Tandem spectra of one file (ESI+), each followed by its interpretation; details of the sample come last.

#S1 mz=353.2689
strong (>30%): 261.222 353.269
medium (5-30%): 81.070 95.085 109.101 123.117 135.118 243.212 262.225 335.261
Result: The ion is C21H37O4+. Likely class: Fatty Acyls. (p = 1.00). RT = 6.8 min.
Fragment ions: 81.070 C6H9+ | 95.085 C7H11+ | 109.101 C8H13+ | 123.117 C9H15+ | 135.118 C10H15+ | 243.212 C18H27+ | 261.222 C18H29O+ loss of C3H8O3 | 353.269 precursor

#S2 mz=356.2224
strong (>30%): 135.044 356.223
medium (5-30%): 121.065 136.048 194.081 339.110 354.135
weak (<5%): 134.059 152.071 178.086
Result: The ion is C22H30NO3+. (p = 0.93). RT = 6.9 min.
Fragment ions: 121.065 C8H9O+ | 134.059 C8H8NO+ | 135.044 C8H7O2+ | 152.071 C8H10NO2+ | 178.086 C10H12NO2+ | 194.081 C10H12NO3+ | 356.223 precursor

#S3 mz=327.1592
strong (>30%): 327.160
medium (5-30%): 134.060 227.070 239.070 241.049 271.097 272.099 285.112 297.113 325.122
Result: Ion C20H23O4+, likely [M+H]+ of C20H22O4; structure open. (p = 0.96). RT = 6.9 min.
Fragment ions: 227.070 C14H11O3+ | 239.070 C15H11O3+ loss of C5H12O | 241.049 C14H9O4+ loss of C6H14 | 271.097 C16H15O4+ loss of C4H8 | 285.112 C17H17O4+ loss of C3H6 | 297.113 C18H17O4+ loss of C2H6 | 327.160 precursor
Structure candidates for C20H22O4 [M+H]+, most likely first: Dentatin, C=CC(C)(C)c1c2c(c(OC)c3ccc(=O)oc13)C=CC(C)(C)O2 29% | C=CC(C)(C)c1c(OC)c2c(c3ccc(=O)oc13)OC(C)(C)C=C2 17% | none of these 54%

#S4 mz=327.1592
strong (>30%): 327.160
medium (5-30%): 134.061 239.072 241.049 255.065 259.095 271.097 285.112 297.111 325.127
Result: Ion C20H23O4+, likely [M+H]+ of C20H22O4; structure open. (p = 0.97). RT = 6.9 min.
Fragment ions: 241.049 C14H9O4+ loss of C6H14 | 255.065 C15H11O4+ loss of C5H12 | 271.097 C16H15O4+ loss of C4H8 | 285.112 C17H17O4+ loss of C3H6 | 297.111 C18H17O4+ loss of C2H6 | 327.160 precursor
Structure candidates for C20H22O4 [M+H]+, most likely first: Dentatin, C=CC(C)(C)c1c2c(c(OC)c3ccc(=O)oc13)C=CC(C)(C)O2 29% | C=CC(C)(C)c1c(OC)c2c(c3ccc(=O)oc13)OC(C)(C)C=C2 17% | none of these 54%

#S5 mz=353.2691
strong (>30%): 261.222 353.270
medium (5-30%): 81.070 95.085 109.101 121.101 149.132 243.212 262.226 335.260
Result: The ion is C21H37O4+. (p = 1.00). RT = 6.9 min.
Fragment ions: 81.070 C6H9+ | 95.085 C7H11+ | 109.101 C8H13+ | 121.101 C9H13+ | 149.132 C11H17+ | 261.222 C18H29O+ loss of C3H8O3 | 353.270 precursor

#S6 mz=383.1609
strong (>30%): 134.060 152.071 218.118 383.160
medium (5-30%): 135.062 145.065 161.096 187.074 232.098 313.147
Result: Ion C21H23N2O5+, likely [M+H]+ of C21H22N2O5; structure open. (p = 0.92). RT = 7.1 min.
Fragment ions: 134.060 C8H8NO+ | 145.065 C10H9O+ | 152.071 C8H10NO2+ | 161.096 C11H13O+ | 218.118 C13H16NO2+ | 383.160 precursor

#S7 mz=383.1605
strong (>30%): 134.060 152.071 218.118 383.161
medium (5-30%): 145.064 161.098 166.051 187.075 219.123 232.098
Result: Ion C21H23N2O5+, likely [M+H]+ of C21H22N2O5; structure open. (p = 0.94). RT = 7.1 min.
Fragment ions: 134.060 C8H8NO+ | 145.064 C10H9O+ | 152.071 C8H10NO2+ | 166.051 C8H8NO3+ | 187.075 C12H11O2+ | 218.118 C13H16NO2+ | 383.161 precursor

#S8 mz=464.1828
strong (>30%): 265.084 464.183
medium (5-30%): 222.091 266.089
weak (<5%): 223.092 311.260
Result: Unassigned. RT = 7.1 min

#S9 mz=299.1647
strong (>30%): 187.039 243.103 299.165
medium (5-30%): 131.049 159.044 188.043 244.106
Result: The ion is C19H23O3+. (p = 1.00). RT = 7.2 min.
Fragment ions: 131.049 C9H7O+ | 159.044 C10H7O2+ | 187.039 C11H7O3+ | 243.103 C15H15O3+ loss of C4H8 | 299.165 precursor

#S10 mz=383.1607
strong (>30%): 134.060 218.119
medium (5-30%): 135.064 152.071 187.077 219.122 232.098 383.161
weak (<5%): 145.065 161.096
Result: Ion C21H23N2O5+, likely [M+H]+ of C21H22N2O5; structure open. (p = 0.95). RT = 7.2 min.
Fragment ions: 134.060 C8H8NO+ | 152.071 C8H10NO2+ | 383.161 precursor

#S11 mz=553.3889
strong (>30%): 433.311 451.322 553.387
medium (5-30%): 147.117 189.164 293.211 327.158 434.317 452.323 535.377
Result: The ion is C35H53O5+. (p = 0.96). RT = 7.3 min.
Fragment ions: 147.117 C11H15+ | 189.164 C14H21+ | 293.211 C18H29O3+ | 327.158 C20H23O4+ | 433.311 C30H41O2+ | 434.317 C30H42O2+• | 451.322 C30H43O3+ | 535.377 C35H51O4+ loss of H2O | 553.387 precursor

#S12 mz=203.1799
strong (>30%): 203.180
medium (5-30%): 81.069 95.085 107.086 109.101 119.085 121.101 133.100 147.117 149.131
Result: The ion is C15H23+. (p = 1.00). RT = 7.3 min.
Fragment ions: 81.069 C6H9+ | 95.085 C7H11+ | 107.086 C8H11+ loss of C7H12 | 109.101 C8H13+ loss of C7H10 | 119.085 C9H11+ loss of C6H12 | 121.101 C9H13+ loss of C6H10 | 133.100 C10H13+ loss of C5H10 | 147.117 C11H15+ loss of C4H8 | 203.180 precursor

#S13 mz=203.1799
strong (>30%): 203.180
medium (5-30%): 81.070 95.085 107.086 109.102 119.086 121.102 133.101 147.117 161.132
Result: The ion is C15H23+. (p = 1.00). RT = 7.4 min.
Fragment ions: 81.070 C6H9+ | 95.085 C7H11+ | 107.086 C8H11+ loss of C7H12 | 109.102 C8H13+ loss of C7H10 | 119.086 C9H11+ loss of C6H12 | 121.102 C9H13+ loss of C6H10 | 133.101 C10H13+ loss of C5H10 | 147.117 C11H15+ loss of C4H8 | 161.132 C12H17+ loss of C3H6 | 203.180 precursor

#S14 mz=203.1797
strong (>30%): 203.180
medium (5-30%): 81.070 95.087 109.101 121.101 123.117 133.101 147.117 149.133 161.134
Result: The ion is C15H23+. (p = 1.00). RT = 7.4 min.
Fragment ions: 81.070 C6H9+ | 95.087 C7H11+ | 109.101 C8H13+ loss of C7H10 | 121.101 C9H13+ loss of C6H10 | 123.117 C9H15+ loss of C6H8 | 133.101 C10H13+ loss of C5H10 | 147.117 C11H15+ loss of C4H8 | 149.133 C11H17+ loss of C4H6 | 203.180 precursor

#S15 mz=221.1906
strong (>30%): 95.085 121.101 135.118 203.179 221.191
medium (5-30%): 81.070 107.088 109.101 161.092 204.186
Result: The ion is C15H25O+. (p = 1.00). RT = 7.4 min.
Fragment ions: 81.070 C6H9+ | 95.085 C7H11+ | 109.101 C8H13+ | 121.101 C9H13+ | 135.118 C10H15+ loss of C5H10O | 203.179 C15H23+ loss of H2O | 221.191 precursor
Structure candidates for C15H24O [M+H]+, most likely first: b-Caryophyllene oxide, C=C1CCC2OC2(C)CCC2C1CC2(C)C 12% | none of these 88%

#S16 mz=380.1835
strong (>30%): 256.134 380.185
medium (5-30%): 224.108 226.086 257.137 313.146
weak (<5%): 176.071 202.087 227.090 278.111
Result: Ion C21H27NNaO4+, likely [M+Na]+ of C21H27NO4; structure open. (p = 0.93). RT = 7.4 min.
Fragment ions: 176.071 C10H10NO2+ | 202.087 C12H12NO2+ | 224.108 C15H14NO+ | 226.086 C14H12NO2+ | 256.134 C16H18NO2+ | 380.185 precursor

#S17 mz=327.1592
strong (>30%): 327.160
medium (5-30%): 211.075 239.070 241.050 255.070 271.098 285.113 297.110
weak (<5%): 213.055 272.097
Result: Ion C20H23O4+, likely [M+H]+ of C20H22O4; structure open. (p = 0.98). RT = 7.5 min.
Fragment ions: 211.075 C14H11O2+ | 213.055 C13H9O3+ | 239.070 C15H11O3+ loss of C5H12O | 241.050 C14H9O4+ loss of C6H14 | 271.098 C16H15O4+ loss of C4H8 | 285.113 C17H17O4+ loss of C3H6 | 327.160 precursor
Structure candidates for C20H22O4 [M+H]+, most likely first: Dentatin, C=CC(C)(C)c1c2c(c(OC)c3ccc(=O)oc13)C=CC(C)(C)O2 29% | C=CC(C)(C)c1c(OC)c2c(c3ccc(=O)oc13)OC(C)(C)C=C2 17% | none of these 54%

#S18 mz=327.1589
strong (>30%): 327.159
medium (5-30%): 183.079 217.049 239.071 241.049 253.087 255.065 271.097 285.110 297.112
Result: Ion C20H23O4+, likely [M+H]+ of C20H22O4; structure open. (p = 0.97). RT = 7.5 min.
Fragment ions: 217.049 C12H9O4+ | 239.071 C15H11O3+ loss of C5H12O | 241.049 C14H9O4+ loss of C6H14 | 253.087 C16H13O3+ loss of C4H10O | 255.065 C15H11O4+ loss of C5H12 | 271.097 C16H15O4+ loss of C4H8 | 297.112 C18H17O4+ loss of C2H6 | 327.159 precursor
Structure candidates for C20H22O4 [M+H]+, most likely first: Dentatin, C=CC(C)(C)c1c2c(c(OC)c3ccc(=O)oc13)C=CC(C)(C)O2 29% | C=CC(C)(C)c1c(OC)c2c(c3ccc(=O)oc13)OC(C)(C)C=C2 17% | none of these 54%

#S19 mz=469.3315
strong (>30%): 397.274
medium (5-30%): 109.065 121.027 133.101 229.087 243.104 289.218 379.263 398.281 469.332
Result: The ion is C30H45O4+. (p = 0.99). RT = 7.5 min.
Fragment ions: 109.065 C7H9O+ | 133.101 C10H13+ | 229.087 C14H13O3+ | 379.263 C26H35O2+ loss of C4H10O2 | 397.274 C26H37O3+ loss of C4H8O | 398.281 C26H38O3+• | 469.332 precursor

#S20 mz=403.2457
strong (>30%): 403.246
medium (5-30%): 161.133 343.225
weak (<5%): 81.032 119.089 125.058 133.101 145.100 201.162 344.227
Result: Ion C22H36NaO5+, likely [M+Na]+ of C22H36O5; structure open. Likely class: Prenol lipids. (p = 0.96). RT = 7.6 min.
Fragment ions: 81.032 C3H6NaO+ | 125.058 C5H10NaO2+ | 133.101 C10H13+ | 161.133 C12H17+ | 343.225 C20H32NaO3+ loss of C2H4O2 | 403.246 precursor

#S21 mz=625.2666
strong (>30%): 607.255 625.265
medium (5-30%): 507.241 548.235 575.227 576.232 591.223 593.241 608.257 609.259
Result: The ion is C35H37N4O7+. (p = 0.91). RT = 7.7 min.
Fragment ions: 591.223 C34H31N4O6+ loss of CH6O | 593.241 C34H33N4O6+ loss of CH4O | 607.255 C35H35N4O6+ loss of H2O | 625.265 precursor

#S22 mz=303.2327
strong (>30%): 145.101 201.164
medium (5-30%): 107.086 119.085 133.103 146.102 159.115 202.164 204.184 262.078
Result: The ion is C20H31O2+. (p = 0.96). RT = 7.8 min.
Fragment ions: 107.086 C8H11+ | 119.085 C9H11+ | 145.101 C11H13+ | 201.164 C15H21+

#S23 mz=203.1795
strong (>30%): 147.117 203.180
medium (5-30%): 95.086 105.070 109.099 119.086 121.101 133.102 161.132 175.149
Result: The ion is C15H23+. (p = 1.00). RT = 7.8 min.
Fragment ions: 95.086 C7H11+ | 105.070 C8H9+ loss of C7H14 | 119.086 C9H11+ loss of C6H12 | 121.101 C9H13+ loss of C6H10 | 147.117 C11H15+ loss of C4H8 | 161.132 C12H17+ loss of C3H6 | 175.149 C13H19+ loss of C2H4 | 203.180 precursor

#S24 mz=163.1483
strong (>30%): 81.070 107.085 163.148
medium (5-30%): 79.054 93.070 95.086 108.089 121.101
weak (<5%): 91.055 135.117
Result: The ion is C12H19+. (p = 1.00). RT = 7.9 min.
Fragment ions: 79.054 C6H7+ loss of C6H12 | 81.070 C6H9+ loss of C6H10 | 93.070 C7H9+ loss of C5H10 | 95.086 C7H11+ loss of C5H8 | 107.085 C8H11+ loss of C4H8 | 121.101 C9H13+ loss of C3H6 | 135.117 C10H15+ loss of C2H4 | 163.148 precursor

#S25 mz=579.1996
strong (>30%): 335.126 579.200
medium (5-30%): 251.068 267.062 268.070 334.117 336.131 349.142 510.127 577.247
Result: Ion C33H32NaO8+, likely [M+Na]+ of C33H32O8; structure open. (p = 0.95). RT = 8.0 min.
Fragment ions: 251.068 C14H12NaO3+ | 267.062 C14H12NaO4+ | 268.070 C14H13NaO4+• | 334.117 C19H19NaO4+• | 335.126 C19H20NaO4+ | 349.142 C20H22NaO4+ | 510.127 C28H23NaO8+• | 579.200 precursor
Structure candidates for C33H32O8 [M+Na]+, most likely first: C=CC(C)(C)c1c2c(c(OC3c4c(ccc5ccc(=O)oc45)OC(C)(C)C3O)c3ccc(=O)oc13)C=CC(C)(C)O2 9% | C=CC(C)(C)c1c2c(cc3ccc(=O)oc13)C(OC1c3c(ccc4ccc(=O)oc34)OC(C)(C)C1O)=CC(C)(C)O2 3% | none of these 88%

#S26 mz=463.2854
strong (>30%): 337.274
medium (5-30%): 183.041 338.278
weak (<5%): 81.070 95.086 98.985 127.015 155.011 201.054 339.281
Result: Not annotated. RT = 8.0 min

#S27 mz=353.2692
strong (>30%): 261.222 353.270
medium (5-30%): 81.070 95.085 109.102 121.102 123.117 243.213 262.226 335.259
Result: Ion C21H37O4+, likely [M+H]+ of C21H36O4; structure open. (p = 1.00). RT = 8.1 min.
Fragment ions: 81.070 C6H9+ | 95.085 C7H11+ | 109.102 C8H13+ | 121.102 C9H13+ | 123.117 C9H15+ | 261.222 C18H29O+ loss of C3H8O3 | 335.259 C21H35O3+ loss of H2O | 353.270 precursor

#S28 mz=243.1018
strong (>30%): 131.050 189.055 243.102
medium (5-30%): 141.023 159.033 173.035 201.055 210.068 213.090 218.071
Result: The ion is C15H15O3+. (p = 0.98). RT = 8.2 min.
Fragment ions: 131.050 C9H7O+ | 189.055 C11H9O3+ loss of C4H6 | 201.055 C12H9O3+ loss of C3H6 | 210.068 C14H10O2+• | 243.102 precursor

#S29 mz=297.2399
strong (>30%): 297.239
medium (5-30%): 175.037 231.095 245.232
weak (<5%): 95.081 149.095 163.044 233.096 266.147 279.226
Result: No annotation. RT = 8.4 min

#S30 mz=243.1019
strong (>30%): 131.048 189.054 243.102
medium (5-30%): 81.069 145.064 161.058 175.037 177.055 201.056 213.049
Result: The ion is C15H15O3+. (p = 1.00). RT = 8.4 min.
Fragment ions: 131.048 C9H7O+ | 177.055 C10H9O3+ loss of C5H6 | 189.054 C11H9O3+ loss of C4H6 | 243.102 precursor

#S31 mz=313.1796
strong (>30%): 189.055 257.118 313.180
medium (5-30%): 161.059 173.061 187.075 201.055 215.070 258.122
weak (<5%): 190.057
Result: Ion C20H25O3+, likely [M+H]+ of C20H24O3; structure open. (p = 0.96). RT = 8.4 min.
Fragment ions: 161.059 C10H9O2+ | 173.061 C11H9O2+ | 187.075 C12H11O2+ | 189.055 C11H9O3+ | 201.055 C12H9O3+ | 215.070 C13H11O3+ loss of C7H14 | 257.118 C16H17O3+ loss of C4H8 | 313.180 precursor

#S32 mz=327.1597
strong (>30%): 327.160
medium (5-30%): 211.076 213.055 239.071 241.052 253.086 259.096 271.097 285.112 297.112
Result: The ion is C20H23O4+. (p = 1.00). RT = 8.5 min.
Fragment ions: 211.076 C14H11O2+ | 213.055 C13H9O3+ | 239.071 C15H11O3+ loss of C5H12O | 253.086 C16H13O3+ loss of C4H10O | 259.096 C15H15O4+ loss of C5H8 | 271.097 C16H15O4+ loss of C4H8 | 285.112 C17H17O4+ loss of C3H6 | 297.112 C18H17O4+ loss of C2H6 | 327.160 precursor

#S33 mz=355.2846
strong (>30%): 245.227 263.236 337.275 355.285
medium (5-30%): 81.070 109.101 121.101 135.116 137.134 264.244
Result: C21H38O4, seen as [M+H]+: MG 18:2. RT = 8.7 min.
Fragment ions: 81.070 C6H9+ | 109.101 C8H13+ | 121.101 C9H13+ | 245.227 C18H29+ | 263.236 C18H31O+ loss of C3H8O3 | 337.275 C21H37O3+ loss of H2O | 355.285 precursor

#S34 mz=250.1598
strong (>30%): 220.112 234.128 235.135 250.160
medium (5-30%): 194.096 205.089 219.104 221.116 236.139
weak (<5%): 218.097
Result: Ion C18H20N+, likely [M+H]+ of C18H19N; structure open. (p = 0.81). RT = 8.8 min.
Fragment ions: 194.096 C14H12N+ loss of C4H8 | 220.112 C16H14N+ loss of C2H6 | 234.128 C17H16N+ loss of CH4 | 235.135 C17H17N+• | 250.160 precursor

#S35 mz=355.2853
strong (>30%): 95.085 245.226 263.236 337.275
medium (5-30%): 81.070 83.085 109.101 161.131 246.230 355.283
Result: [M+H]+ of MG 18:2, C21H38O4; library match, given at the level the spectrum supports. RT = 8.8 min.
Fragment ions: 81.070 C6H9+ | 83.085 C6H11+ | 95.085 C7H11+ | 109.101 C8H13+ | 245.226 C18H29+ | 263.236 C18H31O+ loss of C3H8O3 | 337.275 C21H37O3+ loss of H2O | 355.283 precursor

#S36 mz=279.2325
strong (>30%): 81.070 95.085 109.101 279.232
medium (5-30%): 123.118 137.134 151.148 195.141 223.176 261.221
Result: The ion is C18H31O2+. (p = 1.00). RT = 8.9 min.
Fragment ions: 81.070 C6H9+ | 95.085 C7H11+ | 109.101 C8H13+ | 123.118 C9H15+ | 151.148 C11H19+ | 261.221 C18H29O+ loss of H2O | 279.232 precursor

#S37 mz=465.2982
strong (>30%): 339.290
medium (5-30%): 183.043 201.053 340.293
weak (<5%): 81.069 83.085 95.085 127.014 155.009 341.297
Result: Ion C23H46O7P+, likely [M+H]+ of C23H45O7P; structure open. (p = 0.99). RT = 9.0 min.
Fragment ions: 339.290 C21H39O3+
Structure candidates for C23H45O7P [M+H]+, most likely first: CCCCCCCCC=CCCCCCCCC(=O)OCC(O)COP(=O)(O)OCC 48% | CCCCCCCCC=CCCCCCCCC(=O)OCC(O)COP(=O)(OC)OC 19% | none of these 33%

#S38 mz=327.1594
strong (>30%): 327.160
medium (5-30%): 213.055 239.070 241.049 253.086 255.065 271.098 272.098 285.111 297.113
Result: Ion C20H23O4+, likely [M+H]+ of C20H22O4; structure open. (p = 0.99). RT = 9.0 min.
Fragment ions: 213.055 C13H9O3+ | 239.070 C15H11O3+ loss of C5H12O | 241.049 C14H9O4+ loss of C6H14 | 253.086 C16H13O3+ loss of C4H10O | 255.065 C15H11O4+ loss of C5H12 | 271.098 C16H15O4+ loss of C4H8 | 297.113 C18H17O4+ loss of C2H6 | 327.160 precursor
Structure candidates for C20H22O4 [M+H]+, most likely first: Dentatin, C=CC(C)(C)c1c2c(c(OC)c3ccc(=O)oc13)C=CC(C)(C)O2 29% | C=CC(C)(C)c1c(OC)c2c(c3ccc(=O)oc13)OC(C)(C)C=C2 17% | none of these 54%

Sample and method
Organism or sample type: Citrus sinensis
Instrument: maXis 4G
Preparation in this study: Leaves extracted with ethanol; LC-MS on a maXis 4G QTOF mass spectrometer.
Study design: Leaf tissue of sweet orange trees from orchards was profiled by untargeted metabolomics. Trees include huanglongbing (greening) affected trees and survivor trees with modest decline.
Material: leaf
Method: maXis 4G LC-MS
Extract: ethanol
Data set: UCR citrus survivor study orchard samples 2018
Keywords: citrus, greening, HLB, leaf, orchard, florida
